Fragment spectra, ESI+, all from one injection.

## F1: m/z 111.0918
{"peaks": [[54.0343, 6, "C3H4N+ loss of C3H7N"], [56.0500, 5, "C3H6N+ loss of C3H5N"], [68.0498, 17, "C4H6N+ loss of C2H5N"], [69.0450, 23, "C3H5N2+ loss of C3H6"], [70.0529, 9], [70.0654, 41, "C4H8N+ loss of C2H3N"], [71.0369, 4], [71.0607, 20, "C3H7N2+ loss of C3H4"], [81.0449, 5, "C4H5N2+ loss of C2H6"], [83.0605, 12, "C4H7N2+ loss of C2H4"], [85.0761, 8, "C4H9N2+ loss of C2H2"], [94.0652, 5, "C6H8N+ loss of NH3"], [95.0604, 11, "C5H7N2+ loss of CH4"], [111.0918, 100, "C6H11N2+ (precursor)"]]}
The ion is C6H11N2+. RT 8.2 min.

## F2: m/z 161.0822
{"peaks": [[54.0343, 18, "C3H4N+ loss of C5H5N3"], [79.0292, 18, "C4H3N2+ loss of C4H6N2"], [80.0371, 38, "C4H4N2+•"], [81.0449, 19, "C4H5N2+ loss of C4H4N2"], [82.0527, 20], [93.0448, 25, "C5H5N2+ loss of C3H4N2"], [120.0558, 86, "C6H6N3+ loss of C2H3N"], [121.0636, 100, "C6H7N3+•"], [122.0714, 38, "C6H8N3+ loss of C2HN"], [123.0793, 21], [134.0716, 14, "C7H8N3+ loss of HCN"], [136.0873, 18], [138.0665, 16], [161.0822, 89, "C8H9N4+ (precursor)"]]}
The ion is C8H9N4+. RT 8.3 min.

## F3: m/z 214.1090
{"peaks": [[91.0291, 17, "C5H3N2+ loss of C6H9N3"], [91.8880, 11], [97.0762, 11, "C5H9N2+ loss of C6H3N3"], [107.0605, 13, "C6H7N2+ loss of C5H5N3"], [122.0715, 10, "C6H8N3+ loss of C5H4N2"], [132.0560, 62, "C7H6N3+ loss of C4H6N2"], [133.0638, 23, "C7H7N3+•"], [134.0715, 27, "C7H8N3+ loss of C4H4N2"], [146.0716, 14, "C8H8N3+ loss of C3H4N2"], [173.0825, 88, "C9H9N4+ loss of C2H3N"], [174.0905, 100, "C9H10N4+•"], [175.0981, 14, "C9H11N4+ loss of C2HN"], [187.0983, 12, "C10H11N4+ loss of HCN"], [214.1088, 31, "C11H12N5+ (precursor)"]]}
The ion is C11H12N5+. RT 8.6 min.

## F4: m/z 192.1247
{"peaks": [[68.0498, 24, "C4H6N+ loss of C5H8N4"], [109.0762, 44, "C6H9N2+ loss of C3H5N3"], [110.0714, 36, "C5H8N3+ loss of C4H6N2"], [111.0918, 36, "C6H11N2+ loss of C3H3N3"], [112.0871, 28, "C5H10N3+ loss of C4H4N2"], [122.0716, 21, "C6H8N3+ loss of C3H6N2"], [124.0872, 26, "C6H10N3+ loss of C3H4N2"], [134.0715, 25, "C7H8N3+ loss of C2H6N2"], [136.0873, 26, "C7H10N3+ loss of C2H4N2"], [149.0823, 100, "C7H9N4+ loss of C2H5N"], [150.1028, 40, "C8H12N3+ loss of CH2N2"], [151.0980, 61, "C7H11N4+ loss of C2H3N"], [175.0978, 30, "C9H11N4+ loss of NH3"], [192.1248, 72, "C9H14N5+ (precursor)"]]}
Ion formula probably C9H14N5+. RT 8.0 min.

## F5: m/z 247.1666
{"peaks": [[95.0606, 3], [97.0763, 3], [110.0717, 2], [124.0872, 100, "C6H10N3+ loss of C6H9N3"], [125.0908, 4], [137.0825, 20, "C6H9N4+ loss of C6H10N2"], [148.0873, 4, "C8H10N3+ loss of C4H9N3"], [161.0821, 34, "C8H9N4+ loss of C4H10N2"], [165.1139, 5, "C8H13N4+ loss of C4H6N2"], [179.0930, 22], [189.1140, 2], [202.1096, 5, "C10H12N5+ loss of C2H7N"], [205.1201, 8, "C9H13N6+ loss of C3H6"], [220.1196, 4]]}
The ion is C12H19N6+. RT 7.9 min.

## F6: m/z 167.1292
{"peaks": [[59.0608, 5, "C2H7N2+ loss of C6H8N2"], [70.0654, 3], [83.0605, 3], [85.0762, 3], [97.0761, 3], [109.0762, 8, "C6H9N2+ loss of C2H6N2"], [111.0918, 7, "C6H11N2+ loss of C2H4N2"], [122.0716, 3], [124.0872, 14, "C6H10N3+ loss of C2H5N"], [125.0825, 100, "C5H9N4+ loss of C3H6"], [126.0857, 7], [126.1028, 4, "C6H12N3+ loss of C2H3N"], [150.1028, 9, "C8H12N3+ loss of NH3"], [167.1293, 7, "C8H15N4+ (precursor)"]]}
Likely formula C8H14N4 ([M+H]+, ion C8H15N4+). RT 8.6 min.

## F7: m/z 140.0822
{"peaks": [[56.0500, 7, "C3H6N+ loss of C3H4N2O"], [58.0292, 9, "C2H4NO+ loss of C4H6N2"], [59.0609, 6, "C2H7N2+ loss of C4H3NO"], [71.0607, 7, "C3H7N2+ loss of C3H3NO"], [81.0449, 6, "C4H5N2+ loss of C2H5NO"], [95.0604, 20, "C5H7N2+ loss of CH3NO"], [97.0761, 10, "C5H9N2+ loss of HNCO"], [98.0713, 100, "C4H8N3+ loss of C2H2O"], [99.0553, 16, "C4H7N2O+ loss of C2H3N"], [99.0917, 7], [100.0505, 8, "C3H6N3O+ loss of C3H4"], [122.0715, 46, "C6H8N3+ loss of H2O"], [123.0918, 5], [140.0822, 31, "C6H10N3O+ (precursor)"]]}
Likely formula C6H9N3O ([M+H]+, ion C6H10N3O+). RT 7.9 min.

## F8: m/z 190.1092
{"peaks": [[67.0294, 84, "C3H3N2+ loss of C6H9N3"], [80.0497, 8, "C5H6N+ loss of C4H6N4"], [85.0397, 6], [107.0605, 15, "C6H7N2+ loss of C3H5N3"], [108.0556, 8, "C5H6N3+ loss of C4H6N2"], [122.0715, 4, "C6H8N3+ loss of C3H4N2"], [124.0872, 6, "C6H10N3+ loss of C3H2N2"], [141.0537, 4], [148.0872, 16, "C8H10N3+ loss of CH2N2"], [149.0824, 100, "C7H9N4+ loss of C2H3N"], [150.0857, 8], [151.0979, 3], [173.0824, 4], [190.1092, 9, "C9H12N5+ (precursor)"]]}
The ion is C9H12N5+. RT 8.5 min.

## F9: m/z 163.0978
{"peaks": [[54.0343, 39, "C3H4N+ loss of C5H7N3"], [80.0371, 5], [81.0449, 40, "C4H5N2+ loss of C4H6N2"], [82.0527, 47], [95.0604, 10, "C5H7N2+ loss of C3H4N2"], [97.0761, 15, "C5H9N2+ loss of C3H2N2"], [121.0636, 9], [122.0715, 100, "C6H8N3+ loss of C2H3N"], [123.0749, 6], [123.0792, 47, "C6H9N3+•"], [124.0872, 5, "C6H10N3+ loss of C2HN"], [136.0873, 38, "C7H10N3+ loss of HCN"], [140.0822, 10], [163.0979, 69, "C8H11N4+ (precursor)"]]}
The ion is C8H11N4+. RT 7.9 min.

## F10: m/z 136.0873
{"peaks": [[54.0343, 8, "C3H4N+ loss of C4H6N2"], [55.0422, 12], [56.0500, 10, "C3H6N+ loss of C4H4N2"], [68.0498, 13, "C4H6N+ loss of C3H4N2"], [93.0448, 16, "C5H5N2+ loss of C2H5N"], [94.0526, 11, "C5H6N2+•"], [95.0604, 52, "C5H7N2+ loss of C2H3N"], [96.0556, 14, "C4H6N3+ loss of C3H4"], [96.0682, 42], [97.0761, 6, "C5H9N2+ loss of C2HN"], [109.0762, 48, "C6H9N2+ loss of HCN"], [111.0554, 19], [134.0716, 12], [136.0873, 100, "C7H10N3+ (precursor)"]]}
The ion is C7H10N3+. RT 8.5 min.

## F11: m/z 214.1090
{"peaks": [[91.0291, 20, "C5H3N2+ loss of C6H9N3"], [92.0370, 10], [132.0559, 41, "C7H6N3+ loss of C4H6N2"], [133.0638, 26, "C7H7N3+•"], [134.0716, 28, "C7H8N3+ loss of C4H4N2"], [136.0874, 9, "C7H10N3+ loss of C4H2N2"], [147.0668, 11, "C7H7N4+ loss of C4H5N"], [173.0825, 77, "C9H9N4+ loss of C2H3N"], [174.0904, 100, "C9H10N4+•"], [175.0988, 20, "C9H11N4+ loss of C2HN"], [187.0982, 12, "C10H11N4+ loss of HCN"], [188.1060, 11, "C10H12N4+•"], [200.0938, 10, "C10H10N5+ loss of CH2"], [214.1087, 41, "C11H12N5+ (precursor)"]]}
The ion is C11H12N5+. RT 8.2 min.

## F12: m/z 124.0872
{"peaks": [[54.0343, 3, "C3H4N+ loss of C3H6N2"], [56.0499, 2, "C3H6N+ loss of C3H4N2"], [68.0498, 2, "C4H6N+ loss of C2H4N2"], [81.0449, 16, "C4H5N2+ loss of C2H5N"], [82.0527, 27], [83.0605, 32, "C4H7N2+ loss of C2H3N"], [84.0445, 3], [84.0639, 1], [85.0761, 1], [95.0604, 1, "C5H7N2+ loss of CH3N"], [96.0682, 2], [97.0761, 1, "C5H9N2+ loss of HCN"], [107.0604, 4, "C6H7N2+ loss of NH3"], [124.0872, 100, "C6H10N3+ (precursor)"]]}
The ion is C6H10N3+. RT 7.9 min.

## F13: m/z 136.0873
{"peaks": [[54.0343, 8, "C3H4N+ loss of C4H6N2"], [55.0422, 13], [56.0500, 11, "C3H6N+ loss of C4H4N2"], [68.0498, 15, "C4H6N+ loss of C3H4N2"], [69.0451, 7, "C3H5N2+ loss of C4H5N"], [93.0448, 14, "C5H5N2+ loss of C2H5N"], [94.0526, 10, "C5H6N2+•"], [95.0604, 59, "C5H7N2+ loss of C2H3N"], [96.0556, 21, "C4H6N3+ loss of C3H4"], [96.0682, 40], [109.0762, 46, "C6H9N2+ loss of HCN"], [111.0554, 16], [134.0716, 14], [136.0873, 100, "C7H10N3+ (precursor)"]]}
The ion is C7H10N3+. May be an in-source fragment of F9. RT 8.0 min.

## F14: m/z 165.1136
{"peaks": [[59.0608, 17, "C2H7N2+ loss of C6H6N2"], [66.0342, 4], [83.0605, 30, "C4H7N2+ loss of C4H6N2"], [107.0605, 82, "C6H7N2+ loss of C2H6N2"], [108.0639, 5], [123.0793, 4], [124.0872, 93, "C6H10N3+ loss of C2H3N"], [125.0713, 13], [125.0824, 10, "C5H9N4+ loss of C3H4"], [125.0903, 4], [148.0872, 100, "C8H10N3+ loss of NH3"], [149.0711, 3], [149.0905, 9], [165.1137, 60, "C8H13N4+ (precursor)"]]}
The ion is C8H13N4+. RT 8.6 min.

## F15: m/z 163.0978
{"peaks": [[54.0343, 42, "C3H4N+ loss of C5H7N3"], [80.0371, 11, "C4H4N2+•"], [81.0449, 40, "C4H5N2+ loss of C4H6N2"], [82.0527, 49], [95.0604, 12, "C5H7N2+ loss of C3H4N2"], [97.0761, 17, "C5H9N2+ loss of C3H2N2"], [121.0636, 9], [121.0762, 5, "C7H9N2+ loss of CH2N2"], [122.0715, 100, "C6H8N3+ loss of C2H3N"], [123.0749, 7], [123.0792, 43, "C6H9N3+•"], [136.0873, 49, "C7H10N3+ loss of HCN"], [140.0822, 9], [163.0979, 82, "C8H11N4+ (precursor)"]]}
The ion is C8H11N4+. RT 8.5 min.

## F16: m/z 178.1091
{"peaks": [[68.0498, 9, "C4H6N+ loss of C4H6N4"], [81.0449, 15, "C4H5N2+ loss of C4H7N3"], [95.0604, 32, "C5H7N2+ loss of C3H5N3"], [96.0557, 10, "C4H6N3+ loss of C4H6N2"], [97.0761, 10, "C5H9N2+ loss of C3H3N3"], [110.0715, 10, "C5H8N3+ loss of C3H4N2"], [120.0559, 10, "C6H6N3+ loss of C2H6N2"], [122.0715, 10, "C6H8N3+ loss of C2H4N2"], [124.0874, 7, "C6H10N3+ loss of C2H2N2"], [136.0874, 25, "C7H10N3+ loss of CH2N2"], [137.0826, 100, "C6H9N4+ loss of C2H3N"], [138.1030, 10, "C7H12N3+ loss of CN2"], [161.0823, 24, "C8H9N4+ loss of NH3"], [178.1090, 16, "C8H12N5+ (precursor)"]]}
The ion is C8H12N5+. RT 8.4 min.

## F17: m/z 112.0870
{"peaks": [[54.0343, 14, "C3H4N+ loss of C2H6N2"], [56.0500, 6, "C3H6N+ loss of C2H4N2"], [68.0498, 9, "C4H6N+ loss of CH4N2"], [69.0450, 5, "C3H5N2+ loss of C2H5N"], [70.0528, 7], [70.0654, 44, "C4H8N+ loss of CH2N2"], [71.0607, 20, "C3H7N2+ loss of C2H3N"], [72.0810, 3, "C4H10N+ loss of CN2"], [83.0605, 85, "C4H7N2+ loss of CH3N"], [85.0761, 9, "C4H9N2+ loss of HCN"], [95.0604, 14, "C5H7N2+ loss of NH3"], [96.0808, 14], [110.0714, 4], [112.0870, 100, "C5H10N3+ (precursor)"]]}
The ion is C5H10N3+. RT 7.9 min.

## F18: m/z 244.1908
{"peaks": [[67.0545, 39, "C5H7+ loss of C8H19NO3"], [81.0700, 100, "C6H9+ loss of C7H17NO3"], [83.0856, 47, "C6H11+ loss of C7H15NO3"], [93.0699, 33, "C7H9+ loss of C6H17NO3"], [95.0856, 58, "C7H11+ loss of C6H15NO3"], [97.1012, 31, "C7H13+ loss of C6H13NO3"], [107.0856, 49, "C8H11+ loss of C5H15NO3"], [121.1014, 36, "C9H13+ loss of C4H13NO3"], [133.1015, 61, "C10H13+ loss of C3H13NO3"], [163.1481, 68, "C12H19+ loss of CH7NO3"], [173.1327, 42, "C13H17+ loss of H9NO3"], [181.1589, 31, "C12H21O+ loss of CH5NO2"], [209.1539, 77, "C13H21O2+ loss of H2O + NH3"], [226.1801, 72, "C13H24NO2+ loss of H2O"]]}
The ion is C13H26NO3+. RT 7.9 min.
Candidates for C13H25NO3 [M+H]+, with the chance of each: 13-amino-13-oxotridecanoic acid, NC(=O)CCCCCCCCCCCC(=O)O (in silico) (13%) | not listed (87%)

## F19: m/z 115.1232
{"peaks": [[55.0547, 15, "C4H7+ loss of C2H8N2"], [56.0500, 28, "C3H6N+ loss of C3H9N"], [58.0656, 20, "C3H8N+ loss of C3H7N"], [59.0608, 14, "C2H7N2+ loss of C4H8"], [67.0294, 26], [70.0654, 53, "C4H8N+ loss of C2H7N"], [71.0607, 16, "C3H7N2+ loss of C3H8"], [72.0811, 100, "C4H10N+ loss of C2H5N"], [73.0763, 56, "C3H9N2+ loss of C3H6"], [74.0602, 21], [75.0106, 18], [97.0761, 55], [98.0964, 20, "C6H12N+ loss of NH3"], [115.1232, 14, "C6H15N2+ (precursor)"]]}
Likely formula C6H14N2 ([M+H]+, ion C6H15N2+). RT 8.2 min.

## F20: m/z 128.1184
{"peaks": [[58.0656, 3], [59.0608, 19, "C2H7N2+ loss of C4H7N"], [60.0448, 8], [70.0654, 47, "C4H8N+ loss of C2H6N2"], [71.0688, 3], [72.0811, 4], [83.0605, 6, "C4H7N2+ loss of C2H7N"], [84.0809, 5, "C5H10N+ loss of CH4N2"], [85.0761, 27, "C4H9N2+ loss of C2H5N"], [86.0601, 4], [97.0761, 3], [111.0918, 100, "C6H11N2+ loss of NH3"], [112.0951, 8], [128.1184, 17, "C6H14N3+ (precursor)"]]}
The ion is C6H14N3+. RT 8.1 min.
Candidates for C6H13N3 [M+H]+, with the chance of each: 2-(2-methyl-4,5-dihydroimidazol-1-yl)ethanamine, CC1=NCCN1CCN (10%) | not listed (90%)

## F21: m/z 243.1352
{"peaks": [[90.9767, 9], [107.9668, 21], [120.0560, 8, "C6H6N3+ loss of C6H9N3"], [161.0823, 98, "C8H9N4+ loss of C4H6N2"], [162.0857, 8], [163.0982, 9, "C8H11N4+ loss of C4H4N2"], [175.0347, 10], [177.1138, 6], [179.0931, 24], [202.1092, 100, "C10H12N5+ loss of C2H3N"], [203.1129, 7], [220.1193, 60], [221.1229, 11], [243.1357, 23, "C12H15N6+ (precursor)"]]}
The ion is C12H15N6+. Another ion of the same compound would help confirm this. RT 8.4 min.

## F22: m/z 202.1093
{"peaks": [[79.0292, 10, "C4H3N2+ loss of C6H9N3"], [81.0449, 4], [93.0448, 9, "C5H5N2+ loss of C5H7N3"], [120.0558, 21, "C6H6N3+ loss of C4H6N2"], [121.0637, 6], [122.0714, 6, "C6H8N3+ loss of C4H4N2"], [124.0873, 4, "C6H10N3+ loss of C4H2N2"], [134.0715, 6, "C7H8N3+ loss of C3H4N2"], [161.0822, 100, "C8H9N4+ loss of C2H3N"], [162.0855, 7], [163.0980, 5, "C8H11N4+ loss of C2HN"], [175.0982, 5, "C9H11N4+ loss of HCN"], [179.0930, 14], [202.1093, 33, "C10H12N5+ (precursor)"]]}
The ion is C10H12N5+. RT 8.5 min.

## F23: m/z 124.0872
{"peaks": [[54.0343, 4, "C3H4N+ loss of C3H6N2"], [56.0500, 3, "C3H6N+ loss of C3H4N2"], [68.0498, 2, "C4H6N+ loss of C2H4N2"], [81.0449, 24, "C4H5N2+ loss of C2H5N"], [82.0527, 40], [83.0563, 5], [83.0604, 28, "C4H7N2+ loss of C2H3N"], [84.0445, 1], [84.0638, 1], [95.0604, 2, "C5H7N2+ loss of CH3N"], [97.0761, 2, "C5H9N2+ loss of HCN"], [107.0605, 5, "C6H7N2+ loss of NH3"], [124.0872, 100, "C6H10N3+ (precursor)"]]}
The ion is C6H10N3+. RT 8.2 min.

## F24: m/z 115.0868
{"peaks": [[55.0548, 15, "C4H7+ loss of CH4N2O"], [56.0500, 51, "C3H6N+ loss of C2H5NO"], [58.0656, 13, "C3H8N+ loss of C2H3NO"], [59.0371, 17], [59.0609, 15, "C2H7N2+ loss of C3H4O"], [70.0654, 61, "C4H8N+ loss of CH3NO"], [71.0607, 19, "C3H7N2+ loss of C2H4O"], [72.0811, 83, "C4H10N+ loss of HNCO"], [73.0763, 100, "C3H9N2+ loss of C2H2O"], [74.0603, 18, "C3H8NO+ loss of C2H3N"], [97.0761, 44, "C5H9N2+ loss of H2O"], [98.0601, 14, "C5H8NO+ loss of NH3"], [98.0965, 19], [115.0868, 27, "C5H11N2O+ (precursor)"]]}
Likely formula C5H10N2O ([M+H]+, ion C5H11N2O+). RT 7.8 min.

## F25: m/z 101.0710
{"peaks": [[56.0500, 9, "C3H6N+ loss of CH3NO"], [58.0656, 14, "C3H8N+ loss of HNCO"], [59.0609, 100, "C2H7N2+ loss of C2H2O"], [60.0449, 21, "C2H6NO+ loss of C2H3N"], [72.0811, 3], [83.0605, 2], [83.0686, 2], [84.0809, 7], [101.0711, 7, "C4H9N2O+ (precursor)"]]}
Likely formula C4H8N2O ([M+H]+, ion C4H9N2O+). RT 8.1 min.

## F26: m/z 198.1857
{"peaks": [[83.0856, 85, "C6H11+ loss of C6H13NO"], [97.1013, 54, "C7H13+ loss of C5H11NO"], [100.0757, 48, "C5H10NO+ loss of C7H14"], [118.0401, 73], [128.1072, 67, "C7H14NO+ loss of C5H10"], [136.0509, 41], [141.1389, 45], [156.1382, 40, "C9H18NO+ loss of C3H6"], [159.0666, 95], [160.0744, 54], [163.1481, 100, "C12H19+ loss of H2O + NH3"], [170.1779, 91], [181.1589, 48, "C12H21O+ loss of NH3"], [198.1858, 90, "C12H24NO+ (precursor)"]]}
The ion is C12H24NO+. May be an in-source fragment. RT 7.9 min.

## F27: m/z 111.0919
{"peaks": [[54.0343, 5, "C3H4N+ loss of C3H7N"], [56.0500, 6, "C3H6N+ loss of C3H5N"], [68.0498, 17, "C4H6N+ loss of C2H5N"], [69.0450, 26, "C3H5N2+ loss of C3H6"], [70.0529, 6], [70.0654, 43, "C4H8N+ loss of C2H3N"], [71.0607, 23, "C3H7N2+ loss of C3H4"], [81.0449, 5, "C4H5N2+ loss of C2H6"], [83.0605, 11, "C4H7N2+ loss of C2H4"], [85.0761, 6, "C4H9N2+ loss of C2H2"], [88.0043, 7], [94.0652, 5, "C6H8N+ loss of NH3"], [95.0604, 12, "C5H7N2+ loss of CH4"], [111.0918, 100, "C6H11N2+ (precursor)"]]}
The ion is C6H11N2+. RT 8.5 min.

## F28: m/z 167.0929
{"peaks": [[59.0608, 5, "C2H7N2+ loss of C5H4N2O"], [70.0654, 3], [83.0605, 3], [85.0761, 3], [97.0762, 2], [109.0762, 7, "C6H9N2+ loss of CH2N2O"], [111.0918, 5, "C6H11N2+ loss of CN2O"], [122.0715, 3], [124.0872, 25, "C6H10N3+ loss of HNCO"], [125.0824, 100, "C5H9N4+ loss of C2H2O"], [126.0857, 6], [126.1028, 3], [150.1027, 7], [167.0930, 11, "C7H11N4O+ (precursor)"]]}
Likely formula C7H10N4O ([M+H]+, ion C7H11N4O+). Class: Organonitrogen compounds. RT 7.7 min.
Candidates for C7H10N4O [M+H]+, with the chance of each: CC(=O)Nc1nc(C)nc(C)n1 (in silico) (6%) | CC(=O)Nc1nnc(C)c(C)n1 (in silico) (5%) | N-[6-(methylamino)pyrimidin-4-yl]acetamide, CNc1cc(NC(C)=O)ncn1 (4%) | not listed (85%)

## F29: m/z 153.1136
{"peaks": [[68.0498, 13, "C4H6N+ loss of C3H7N3"], [70.0654, 29, "C4H8N+ loss of C3H5N3"], [71.0607, 17, "C3H7N2+ loss of C4H6N2"], [83.0605, 13, "C4H7N2+ loss of C3H6N2"], [85.0761, 13, "C4H9N2+ loss of C3H4N2"], [95.0604, 31, "C5H7N2+ loss of C2H6N2"], [97.0761, 18, "C5H9N2+ loss of C2H4N2"], [109.0762, 20, "C6H9N2+ loss of CH4N2"], [110.0714, 40, "C5H8N3+ loss of C2H5N"], [111.0793, 53], [111.0918, 46, "C6H11N2+ loss of CH2N2"], [112.0871, 100, "C5H10N3+ loss of C2H3N"], [136.0873, 43, "C7H10N3+ loss of NH3"], [153.1136, 60, "C7H13N4+ (precursor)"]]}
The ion is C7H13N4+. RT 8.1 min.

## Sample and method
Mass spectrometer: Q Exactive
Study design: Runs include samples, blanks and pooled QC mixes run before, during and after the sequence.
Title: Laboratory UC Berkeley Metabolomics
Tags: metabolomics, LC/MS
Accession: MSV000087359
